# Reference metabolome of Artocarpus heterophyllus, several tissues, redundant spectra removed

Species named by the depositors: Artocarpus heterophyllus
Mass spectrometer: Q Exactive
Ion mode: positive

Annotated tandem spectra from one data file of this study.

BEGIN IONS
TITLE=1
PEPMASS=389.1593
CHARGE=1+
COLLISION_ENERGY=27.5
389.158 8 C21H25O7+ (precursor)
371.148 9
353.137 4
345.133 23 C19H21O6+
329.102 15 C18H17O6+
327.122 4
303.087 7 C16H15O6+
285.076 4
237.112 8 C13H17O4+
219.101 16 C13H15O3+
207.065 12 C11H11O4+
193.086 46 C11H13O3+
191.070 7 C11H11O3+
181.050 7 C9H9O4+
179.070 4 C10H11O3+
177.055 14 C10H9O3+
173.060 14 C11H9O2+
169.050 4
167.070 5 C9H11O3+
165.055 21 C9H9O3+
163.039 6 C9H7O3+
161.060 11 C10H9O2+
151.039 47 C8H7O3+
147.044 32 C9H7O2+
143.049 4
139.039 28 C7H7O3+
137.059 6 C8H9O2+
127.039 4
123.044 100 C7H7O2+
119.049 8 C8H7O+
97.065 3
95.086 4
95.050 6 C6H7O+
91.055 3
67.055 4
55.019 4 C3H3O+
END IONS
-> Ion formula C21H25O7+; adduct and structure open. Confidence 0.98.

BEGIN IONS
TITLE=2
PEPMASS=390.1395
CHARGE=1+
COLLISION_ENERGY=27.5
124.076 100 C7H10NO+
96.081 19 C6H10N+
81.071 5 C6H9+
81.058 6
79.055 6 C6H7+
END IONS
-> Ion formula C16H24NO10+; adduct and structure open. Confidence 0.95.

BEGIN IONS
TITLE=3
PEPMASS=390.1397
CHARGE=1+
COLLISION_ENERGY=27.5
142.086 47 C7H12NO2+
127.039 4
124.076 100 C7H10NO+
96.081 12 C6H10N+
96.045 3
85.029 5 C4H5O2+
81.071 9 C6H9+
81.058 5
79.055 8 C6H7+
END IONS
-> Ion formula C16H24NO10+; adduct and structure open. Confidence 0.95.

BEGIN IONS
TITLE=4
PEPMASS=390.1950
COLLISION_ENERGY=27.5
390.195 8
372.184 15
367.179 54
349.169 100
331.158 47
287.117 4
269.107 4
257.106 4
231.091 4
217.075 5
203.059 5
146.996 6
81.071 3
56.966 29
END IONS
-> No confident match or formula.

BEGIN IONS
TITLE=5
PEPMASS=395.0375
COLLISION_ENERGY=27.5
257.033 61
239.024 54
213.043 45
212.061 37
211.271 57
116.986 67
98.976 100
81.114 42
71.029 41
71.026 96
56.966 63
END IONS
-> Not annotated.

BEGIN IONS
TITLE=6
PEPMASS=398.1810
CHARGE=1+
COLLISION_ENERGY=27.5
236.128 30 C13H18NO3+
147.044 100 C9H7O2+
119.049 14 C8H7O+
91.055 4
90.092 5 C4H12NO+
85.029 4
72.082 17 C4H10N+
END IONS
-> Likely formula C19H27NO8 ([M+H]+, ion C19H28NO8+). Confidence 0.98.

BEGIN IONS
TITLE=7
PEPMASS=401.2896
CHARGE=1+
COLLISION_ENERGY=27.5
383.280 5 C22H39O5+
239.237 91 C16H31O+
221.226 5 C16H29+
151.148 5 C11H19+
145.050 8 C6H9O4+
137.133 10 C10H17+
127.039 53 C6H7O3+
125.133 5 C9H17+
123.117 14 C9H15+
111.117 5 C8H15+
109.102 31 C8H13+
109.029 19 C6H5O2+
99.117 4
99.045 41 C5H7O2+
97.102 16 C7H13+
97.029 100 C5H5O2+
95.086 67 C7H11+
93.070 4
85.102 36 C6H13+
85.029 8 C4H5O2+
83.086 34 C6H11+
81.071 48 C6H9+
81.034 25 C5H5O+
73.029 6 C3H5O2+
71.086 75 C5H11+
71.050 6 C4H7O+
69.071 19 C5H9+
69.034 21 C4H5O+
67.055 30 C5H7+
57.071 99 C4H9+
55.055 14 C4H7+
55.019 10 C3H3O+
53.039 6 C4H5+
END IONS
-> Ion formula C22H41O6+; adduct and structure open. Confidence 1.00.

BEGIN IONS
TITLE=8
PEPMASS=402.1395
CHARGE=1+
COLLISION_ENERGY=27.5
154.086 54 C8H12NO2+
136.076 7 C8H10NO+
127.039 4 C6H7O3+
97.029 9 C5H5O2+
96.045 100 C5H6NO+
87.008 4
85.029 7 C4H5O2+
81.034 5 C5H5O+
69.034 5 C4H5O+
END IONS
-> Ion formula probably C17H24NO10+. Confidence 0.58.

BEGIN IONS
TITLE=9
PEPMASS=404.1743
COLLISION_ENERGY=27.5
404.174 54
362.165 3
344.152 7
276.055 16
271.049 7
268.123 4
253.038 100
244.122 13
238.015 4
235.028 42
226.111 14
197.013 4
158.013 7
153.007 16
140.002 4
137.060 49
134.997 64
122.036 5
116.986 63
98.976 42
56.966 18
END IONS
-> Not annotated.

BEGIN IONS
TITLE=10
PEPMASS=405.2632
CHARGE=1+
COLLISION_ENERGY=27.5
405.263 84 C24H37O5+ (precursor)
387.253 36 C24H35O4+
369.243 39 C24H33O3+
301.216 18 C20H29O2+
185.132 21 C14H17+
173.132 22 C13H17+
159.117 29 C12H15+
157.101 23 C12H13+
155.086 18 C12H11+
147.117 34 C11H15+
145.101 47 C11H13+
143.085 24 C11H11+
135.117 23 C10H15+
133.101 33 C10H13+
131.086 62 C10H11+
129.070 36 C10H9+
121.101 36 C9H13+
119.086 63 C9H11+
117.070 42 C9H9+
109.101 26 C8H13+
109.065 20 C7H9O+
107.086 56 C8H11+
105.070 85 C8H9+
95.086 66 C7H11+
95.050 24 C6H7O+
93.070 89 C7H9+
91.055 88 C7H7+
83.086 27 C6H11+
83.050 29 C5H7O+
81.071 88 C6H9+
81.034 22 C5H5O+
79.055 88 C6H7+
69.071 35 C5H9+
69.034 37 C4H5O+
67.055 100 C5H7+
55.055 39 C4H7+
END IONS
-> Ion formula C24H37O5+; adduct and structure open. Confidence 0.99.

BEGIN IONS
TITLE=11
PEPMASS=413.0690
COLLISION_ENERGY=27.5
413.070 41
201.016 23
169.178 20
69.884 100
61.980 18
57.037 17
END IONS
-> Unknown.

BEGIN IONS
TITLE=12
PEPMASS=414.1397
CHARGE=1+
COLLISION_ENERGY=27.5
414.144 48 C18H24NO10+ (precursor)
397.113 12 C18H21O10+
396.129 33 C18H22NO9+
353.085 12
240.088 12 C11H14NO5+
223.060 13 C11H11O5+
222.076 68 C11H12NO4+
205.050 19 C11H9O4+
204.066 83 C11H10NO3+
194.081 19 C10H12NO3+
186.055 15 C11H8NO2+
179.034 17 C9H7O4+
178.087 14 C10H12NO2+
177.055 20 C10H9O3+
176.071 43 C10H10NO2+
166.087 19 C9H12NO2+
165.079 15 C9H11NO2+•
163.039 51 C9H7O3+
158.060 12 C10H8NO+
151.039 12 C8H7O3+
149.060 13 C9H9O2+
148.075 23 C9H10NO+
147.044 12 C9H7O2+
139.039 15 C7H7O3+
135.044 16 C8H7O2+
133.028 12 C8H5O2+
131.049 14 C9H7O+
129.055 16 C6H9O3+
123.044 100 C7H7O2+
111.044 34 C6H7O2+
110.071 17
103.054 15 C8H7+
95.050 21 C6H7O+
84.045 36 C4H6NO+
83.050 25 C5H7O+
67.055 15 C5H7+
END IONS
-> Ion formula C18H24NO10+; adduct and structure open. Confidence 0.97.

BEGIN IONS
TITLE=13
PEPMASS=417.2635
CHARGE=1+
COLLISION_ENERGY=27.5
417.258 23
399.251 10
385.237 23 C24H33O4+
367.227 47 C24H31O3+
349.216 14 C24H29O2+
235.169 12 C15H23O2+
215.143 100 C15H19O+
203.128 50 C10H19O4+
197.133 12 C15H17+
187.148 16 C14H19+
155.086 10 C12H11+
153.091 16 C9H13O2+
145.065 14 C10H9O+
143.086 11 C11H11+
141.070 10 C11H9+
135.081 24 C9H11O+
131.085 22 C10H11+
129.070 18 C10H9+
125.096 82 C8H13O+
119.086 22 C9H11+
117.070 27 C9H9+
109.102 10 C8H13+
107.086 41 C8H11+
105.070 20 C8H9+
103.055 13 C8H7+
97.102 82 C7H13+
95.086 10 C7H11+
93.070 21 C7H9+
91.055 21 C7H7+
83.086 36 C6H11+
81.071 35 C6H9+
79.055 48 C6H7+
69.071 15 C5H9+
67.055 41 C5H7+
55.055 83 C4H7+
55.019 10 C3H3O+
END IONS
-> Ion formula C25H37O5+; adduct and structure open. Confidence 0.99.

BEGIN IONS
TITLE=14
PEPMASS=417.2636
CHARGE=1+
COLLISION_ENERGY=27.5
417.262 47 C25H37O5+ (precursor)
399.250 39
385.238 27 C24H33O4+
367.227 67 C24H31O3+
349.216 15
215.143 96 C15H19O+
203.128 45 C10H19O4+
197.133 19 C15H17+
189.112 19 C9H17O4+
187.148 14 C14H19+
153.091 15 C9H13O2+
145.101 13 C11H13+
145.064 20 C10H9O+
143.085 16 C11H11+
135.080 32 C9H11O+
131.086 24 C10H11+
131.049 13 C9H7O+
129.070 29 C10H9+
125.096 94 C8H13O+
119.086 18 C9H11+
117.070 28 C9H9+
109.102 17 C8H13+
107.086 53 C8H11+
105.070 31 C8H9+
103.054 19 C8H7+
97.102 86 C7H13+
95.086 22 C7H11+
93.070 25 C7H9+
91.055 33 C7H7+
83.086 51 C6H11+
81.071 50 C6H9+
79.055 62 C6H7+
70.043 25
69.071 18 C5H9+
67.055 53 C5H7+
55.055 100 C4H7+
END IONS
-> Ion formula C25H37O5+; adduct and structure open. Confidence 0.99.

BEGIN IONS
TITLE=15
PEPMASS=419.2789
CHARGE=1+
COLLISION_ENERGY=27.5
401.268 23
387.253 19 C24H35O4+
369.243 30 C24H33O3+
351.232 46 C24H31O2+
223.148 21 C17H19+
221.133 21 C17H17+
195.117 18 C15H15+
181.101 20 C14H13+
169.101 25 C13H13+
167.085 16 C13H11+
157.101 26 C12H13+
155.086 42 C12H11+
145.101 34 C11H13+
143.086 53 C11H11+
141.070 26 C11H9+
135.117 17 C10H15+
133.101 33 C10H13+
131.086 100 C10H11+
129.070 71 C10H9+
128.062 20 C10H8+•
121.101 26 C9H13+
119.086 41 C9H11+
117.070 62 C9H9+
109.101 18 C8H13+
107.086 29 C8H11+
105.070 83 C8H9+
95.086 70 C7H11+
95.050 16 C6H7O+
93.070 68 C7H9+
91.055 94 C7H7+
83.086 45 C6H11+
81.071 94 C6H9+
79.055 84 C6H7+
69.071 43 C5H9+
67.055 87 C5H7+
55.055 55 C4H7+
END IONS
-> Ion formula C25H39O5+; adduct and structure open. Confidence 1.00.

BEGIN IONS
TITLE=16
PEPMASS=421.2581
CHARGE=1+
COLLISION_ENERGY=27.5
421.261 65 C24H37O6+ (precursor)
403.248 43 C24H35O5+
347.222 13 C21H31O4+
329.211 100 C21H29O3+
311.201 15 C21H27O2+
203.107 12 C13H15O2+
193.123 15 C12H17O2+
175.111 12 C12H15O+
159.117 12 C12H15+
157.101 13 C12H13+
145.102 16 C11H13+
133.101 15 C10H13+
131.086 23 C10H11+
129.070 19 C10H9+
121.101 15 C9H13+
121.065 27 C8H9O+
119.086 31 C9H11+
117.070 19 C9H9+
109.102 46 C8H13+
107.086 19 C8H11+
107.050 30 C7H7O+
105.070 32 C8H9+
97.102 18 C7H13+
95.086 35 C7H11+
95.050 74 C6H7O+
93.070 41 C7H9+
91.055 59 C7H7+
83.086 17 C6H11+
81.071 48 C6H9+
81.034 36 C5H5O+
79.055 46 C6H7+
69.953 13
69.071 19 C5H9+
67.055 81 C5H7+
57.034 14 C3H5O+
55.055 29 C4H7+
END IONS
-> Ion formula C24H37O6+; adduct and structure open. Confidence 0.99.

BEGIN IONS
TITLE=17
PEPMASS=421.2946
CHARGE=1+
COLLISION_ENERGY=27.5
403.285 40 C25H39O4+
389.268 78
371.258 52 C24H35O3+
353.247 53 C24H33O2+
343.263 17 C23H35O2+
335.238 14 C24H31O+
325.252 14 C23H33O+
197.133 13 C15H17+
183.117 14 C14H15+
173.133 13 C13H17+
171.117 16 C13H15+
169.101 17 C13H13+
159.117 24 C12H15+
157.101 20 C12H13+
155.085 16 C12H11+
145.101 46 C11H13+
143.086 28 C11H11+
133.101 29 C10H13+
131.086 74 C10H11+
129.070 25 C10H9+
121.101 25 C9H13+
119.086 69 C9H11+
117.070 38 C9H9+
109.101 19 C8H13+
107.086 26 C8H11+
105.070 100 C8H9+
95.086 51 C7H11+
95.050 17 C6H7O+
93.070 65 C7H9+
91.055 93 C7H7+
83.086 21 C6H11+
81.071 79 C6H9+
79.055 60 C6H7+
69.071 37 C5H9+
67.055 84 C5H7+
55.055 37 C4H7+
END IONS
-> Ion formula C25H41O5+; adduct and structure open. Confidence 1.00.

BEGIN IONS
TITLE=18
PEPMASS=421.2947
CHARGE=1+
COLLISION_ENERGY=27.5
421.296 42 C25H41O5+ (precursor)
393.299 13
365.269 19 C22H37O4+
347.258 100 C22H35O3+
337.273 6
319.263 14
263.201 5 C17H27O2+
207.138 10 C13H19O2+
179.143 5 C12H19O+
177.127 6 C12H17O+
165.128 9 C11H17O+
151.076 8 C9H11O2+
137.060 26 C8H9O2+
135.081 19 C9H11O+
133.101 6 C10H13+
131.085 5 C10H11+
123.081 15 C8H11O+
121.101 8 C9H13+
119.086 10 C9H11+
109.101 10 C8H13+
109.065 18 C7H9O+
107.086 18 C8H11+
105.070 10 C8H9+
95.086 19 C7H11+
95.050 6 C6H7O+
93.070 13 C7H9+
91.055 10 C7H7+
85.065 18 C5H9O+
83.086 5 C6H11+
81.071 29 C6H9+
79.055 12 C6H7+
69.071 14 C5H9+
67.055 17 C5H7+
57.071 38 C4H9+
57.034 11 C3H5O+
55.055 11 C4H7+
END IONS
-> Ion formula C25H41O5+; adduct and structure open. Confidence 0.98.
